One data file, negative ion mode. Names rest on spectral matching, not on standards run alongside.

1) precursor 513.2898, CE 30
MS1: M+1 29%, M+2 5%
513.286:999 <C27H45O7S- precursor>,
467.340:37,
96.960:879 <HO4S->,
57.035:54 <C3H5O->
Call: C27H45O7S-; most likely C27H46O7S as [M-H]-. No structure assigned. Likely class: Steroids and steroid derivatives. (p = 0.97). Retention 699 s.
Ranked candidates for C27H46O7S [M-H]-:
eurysterol A sulfonic acid, CC(C)CCCC(C)C1CCC2C1(C)CCC1C23CC(O)C2(O)CC(OS(=O)(=O)O)CCC12CO3: 0.11
CC(C)CCCC(C)C1CCC2C3=CC(OS(=O)(=O)O)C4(O)CC(O)CCC4(C)C3(O)CCC21C: 0.11
CC(C)CC(O)CC(C)C1CCC2C3CC4OC45C(O)C(OS(=O)(=O)O)CCC5(C)C3CCC12C: 0.05
CC(CC=CC(C)C1CCC2C1(C)CCC1C3(C)CCC(O)CC3CC(O)C12O)COS(=O)(=O)O: 0.04
not listed: 0.69

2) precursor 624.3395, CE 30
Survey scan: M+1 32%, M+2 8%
624.339:999 <C32H50NO11- precursor>,
606.331:15 <C32H48NO10- loss of H2O>,
562.340:13 <C31H48NO8- loss of CH2O3>,
549.309:8,
449.309:9,
448.307:103 <C26H42NO5->,
386.307:9,
175.025:10,
157.014:6,
156.086:6,
129.019:6,
115.004:7,
113.024:45 <C5H5O3->,
112.016:6,
99.009:13 <C4H3O3->,
95.014:7,
85.030:46 <C4H5O2->,
75.009:40 <C2H3O3->,
74.025:263 <C2H4NO2->,
72.993:8,
71.014:18 <C3H3O2->,
59.014:6
Call: C32H50NO11-; most likely C32H51NO11 as [M-H]-. No structure assigned. Likely class: Steroids and steroid derivatives. (p = 0.98). Retention 700 s.
Ranked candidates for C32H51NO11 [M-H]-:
Glycochenodeoxycholic acid 3-glucuronide, CC(CCC(=O)NCC(=O)O)C1CCC2C3C(O)CC4CC(OC5OC(C(=O)O)C(O)C(O)C5O)CCC4(C)C3CCC12C: 0.18
CC(CCC(=O)NCC(=O)O)C1CCC2C3CCC4CC(OC5OC(C(=O)O)C(O)C(O)C5O)CCC4(C)C3CC(O)C12C (in silico): 0.04
not listed: 0.78

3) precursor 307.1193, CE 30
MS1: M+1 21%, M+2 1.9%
307.119:970 <C16H19O6- precursor>,
292.096:559 <C15H16O6-•>,
289.109:162 <C16H17O5- loss of H2O>,
277.072:40 <C14H13O6- loss of C2H6>,
275.092:35,
274.085:79,
264.133:45,
263.129:619 <C15H19O4- loss of CO2>,
259.061:69 <C14H11O5- loss of C2H8O>,
249.109:32,
248.105:744 <C14H16O4-•>,
245.117:68,
234.085:40,
233.082:999 <C13H13O4- loss of C3H6O2>,
231.102:85 <C14H15O3- loss of C2H4O3>,
230.096:106 <C14H14O3-•>,
229.087:116 <C14H13O3- loss of C2H6O3>,
219.066:747 <C12H11O4- loss of C4H8O2>,
218.058:204 <C12H10O4-•>,
217.087:50 <C13H13O3- loss of C3H6O3>,
216.079:113 <C13H12O3-•>,
215.071:319 <C13H11O3- loss of C3H8O3>,
214.064:37,
205.051:59 <C11H9O4->,
204.042:65,
201.056:52 <C12H9O3->,
195.066:295 <C10H11O4->,
193.050:67 <C10H9O4->,
191.035:37,
187.077:94 <C12H11O2->,
181.050:36,
180.043:156 <C9H8O4-•>,
179.035:62 <C9H7O4->,
166.026:70,
165.020:108 <C8H5O4->,
151.004:54
Call: The ion is C16H19O6-. (p = 1.00). Retention 700 s.

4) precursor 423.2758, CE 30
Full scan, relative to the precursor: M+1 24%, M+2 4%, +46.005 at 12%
423.275:999 <C24H39O6- precursor>,
405.263:8 <C24H37O5- loss of H2O>,
387.253:9 <C24H35O4- loss of 2 H2O>,
380.288:8,
379.286:94 <C23H39O4- loss of CO2>,
369.244:34 <C24H33O3- loss of 3 H2O>,
361.275:28 <C23H37O3- loss of CH2O3>,
331.228:6 <C21H31O3- loss of C3H8O3>,
313.218:14 <C21H29O2->,
257.154:8,
153.129:12 <C10H17O->,
69.035:8 <C4H5O->
Call: The ion is C24H39O6-. Likely class: Steroids and steroid derivatives. (p = 1.00). Retention 700 s.

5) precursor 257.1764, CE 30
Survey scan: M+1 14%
257.176:999 <C14H25O4- precursor>,
239.166:150 <C14H23O3- loss of H2O>,
145.051:148 <C6H9O4->,
101.061:97 <C5H9O2->,
97.029:69 <C5H5O2->,
73.030:100 <C3H5O2->,
71.014:97 <C3H3O2->,
59.014:138 <C2H3O2->
Call: The ion is C14H25O4-. Likely class: Fatty Acyls. (p = 1.00). Retention 704 s.

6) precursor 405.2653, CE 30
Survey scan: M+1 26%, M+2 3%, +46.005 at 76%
405.265:999 <C24H37O5- precursor>,
379.286:19,
369.245:8 <C24H33O3- loss of 2 H2O>,
361.275:16 <C23H37O3- loss of CO2>,
359.259:5 <C23H35O3- loss of CH2O2>,
343.265:34 <C23H35O2- loss of CH2O3>,
341.249:7 <C23H33O2- loss of CH2O2 + H2O>,
289.218:33 <C19H29O2->,
271.207:6 <C19H27O->,
251.202:7 <C16H27O2->,
235.171:9 <C15H23O2->,
231.176:7 <C16H23O->,
219.139:9 <C14H19O2->,
217.160:5 <C15H21O->,
123.082:11 <C8H11O->
Call: The ion is C24H37O5-. Likely class: Steroids and steroid derivatives. (p = 1.00). Retention 706 s.

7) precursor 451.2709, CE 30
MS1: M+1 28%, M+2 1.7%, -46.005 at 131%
406.268:98,
405.265:999 <C24H37O5- loss of CH2O2>,
343.265:21
Call: The ion is C25H39O7-. Likely class: Steroids and steroid derivatives. (p = 1.00). Retention 706 s.

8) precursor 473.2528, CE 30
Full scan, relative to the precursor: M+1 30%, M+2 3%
473.252:940 <C25H38NaO7- precursor>,
406.269:102,
405.265:999 <C24H37O5- loss of CHNaO2>,
379.286:27,
361.276:24,
343.264:32,
289.218:28
Call: The ion is C25H38NaO7-. Another ion of the same compound would help confirm this. (p = 0.98). Retention 706 s.

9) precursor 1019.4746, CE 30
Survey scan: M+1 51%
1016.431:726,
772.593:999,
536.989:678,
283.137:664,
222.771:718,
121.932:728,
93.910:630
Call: Unassigned. Retention 710 s.

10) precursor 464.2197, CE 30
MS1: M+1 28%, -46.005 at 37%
434.301:40,
419.216:42,
418.213:497 <C25H28N3O3- loss of CH2O2>,
293.131:37,
290.160:65,
289.156:999 <C16H21N2O3->,
258.169:20,
257.166:359 <C16H21N2O->,
255.150:22,
249.139:69 <C17H17N2->,
245.166:24,
164.072:346 <C9H10NO2->,
152.072:62 <C8H10NO2->,
134.097:109 <C9H12N->,
124.077:574 <C7H10NO->,
123.069:36,
122.061:33,
120.082:867 <C8H10N->,
116.051:177 <C8H6N->,
97.017:37,
96.960:89,
67.951:61,
67.947:28
Call: The ion is C26H30N3O5-. (p = 0.94). Retention 712 s.

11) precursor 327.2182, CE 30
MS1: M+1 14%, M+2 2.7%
327.218:999 <C18H31O5- precursor>,
309.208:181 <C18H29O4- loss of H2O>,
291.197:85 <C18H27O3- loss of 2 H2O>,
265.216:42,
247.207:110 <C17H27O- loss of CH4O4>,
229.954:23,
213.113:69 <C11H17O4->,
201.114:100 <C10H17O4->,
190.928:102,
174.825:21,
171.102:39 <C9H15O3->,
155.108:25 <C9H15O2->,
146.939:151,
145.099:29,
110.059:21,
102.949:80,
96.960:43,
85.030:19 <C4H5O2->,
75.009:31 <C2H3O3->,
67.071:19
Call: C18H31O5-; most likely C18H32O5 as [M-H]-. No structure assigned. (p = 0.94). Retention 720 s.

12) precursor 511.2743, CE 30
511.271:999 <C27H43O7S- precursor>,
465.320:17,
408.283:60,
407.280:665 <C24H39O5->,
389.268:22,
377.270:47 <C23H37O4->,
96.960:167 <HO4S->,
73.029:19
Call: C27H43O7S-; most likely C27H44O7S as [M-H]-. No structure assigned. Likely class: Steroids and steroid derivatives. (p = 0.94). Retention 721 s.
Ranked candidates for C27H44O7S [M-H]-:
eurysterol B sulfonic acid, CC(C)CC=CC(C)C1CCC2C1(C)CCC1C23CC(O)C2(O)CC(OS(=O)(=O)O)CCC12CO3: 0.34
CC(C)C(O)C(=O)CC(C)C1CCC2C3CC(O)C4CC(OS(=O)(=O)O)CCC4(C)C3=CCC12C: 0.11
CC(C)CC(=O)CC(C)(O)C1CCC2C3CC(O)C4CC(OS(=O)(=O)O)CCC4(C)C3=CCC21C: 0.10
CC(C)CC1OC1C(C)C1CCC2C3=CCC4C(OS(=O)(=O)O)C(O)C(O)CC4(C)C3CCC21C: 0.08
not listed: 0.37

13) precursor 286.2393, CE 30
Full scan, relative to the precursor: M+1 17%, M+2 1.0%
286.239:999 <C16H32NO3- precursor>,
268.228:8 <C16H30NO2- loss of H2O>,
242.213:9 <C14H28NO2- loss of C2H4O>,
240.233:28 <C15H30NO- loss of CH2O2>,
118.051:6 <C4H8NO3->,
74.061:16 <C3H8NO->,
70.030:5 <C3H4NO->,
68.966:9
Call: The ion is C16H32NO3-. Likely class: Carboxylic acids and derivatives. (p = 1.00). Retention 724 s.

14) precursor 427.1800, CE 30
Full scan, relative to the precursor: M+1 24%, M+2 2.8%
427.180:999 <C21H31O7S- precursor>,
347.223:125 <C21H31O4- loss of SO3>,
243.033:64 <C10H11O5S->,
163.077:114 <C10H11O2->,
150.069:18,
96.960:26 <HO4S->,
80.965:41 <HO3S->,
79.957:491,
67.926:26
Call: C21H31O7S-; most likely C21H32O7S as [M-H]-. No structure assigned. (p = 0.98). Retention 727 s.
Ranked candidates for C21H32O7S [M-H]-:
Cc1c(C)c2c(c(C)c1OS(=O)(=O)O)CCC(C)(CCCC(C)CCC(=O)O)O2 (in silico): 0.19
not listed: 0.81

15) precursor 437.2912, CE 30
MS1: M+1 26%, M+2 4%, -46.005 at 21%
392.289:82,
391.285:999 <C24H39O4- loss of CH2O2>,
67.946:22
Call: The ion is C25H41O6-. (p = 0.95). Retention 730 s.

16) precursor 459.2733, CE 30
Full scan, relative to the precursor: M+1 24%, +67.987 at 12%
459.274:999 <C25H40NaO6- precursor>,
452.447:55,
392.289:110,
391.285:928 <C24H39O4- loss of CHNaO2>,
285.293:48,
162.887:58,
51.032:55
Call: The ion is C25H40NaO6-. Another ion of the same compound would help confirm this. (p = 0.91). Retention 732 s.

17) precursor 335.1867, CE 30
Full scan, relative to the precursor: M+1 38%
335.188:218 <C19H27O5- precursor>,
320.129:44,
317.178:92,
276.136:39,
273.186:78 <C18H25O2- loss of CH2O3>,
259.135:143 <C16H19O3- loss of C3H8O2>,
222.841:37,
191.072:35,
187.134:371 <C10H19O3->,
178.096:67,
177.092:999 <C11H13O2->,
176.085:55,
168.043:37,
163.076:110 <C10H11O2->,
162.069:789 <C10H10O2-•>,
157.087:766 <C8H13O3->,
151.040:31,
139.076:39
Call: The ion is C19H27O5-. (p = 1.00). Retention 734 s.

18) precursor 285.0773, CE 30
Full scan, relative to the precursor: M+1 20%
285.077:999 <C16H13O5- precursor>,
270.054:32 <C15H10O5-•>,
243.066:57 <C14H11O4- loss of C2H2O>,
241.088:5 <C15H13O3- loss of CO2>,
228.044:6,
217.087:9,
201.056:6,
199.077:7,
196.002:47,
175.077:16,
164.012:150,
151.004:45,
136.017:25 <C7H4O3-•>,
107.014:23,
83.014:22 <C4H3O2->,
65.004:8,
63.024:5
Call: Level 2: isosakuranetin | C16H14O5 | [M-H]- | COc1ccc(C2CC(=O)c3c(O)cc(O)cc3O2)cc1 Stereochemistry is not determined. Retention 735 s.

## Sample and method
Acquired on: Thermo Scientific Q Exactive Plus
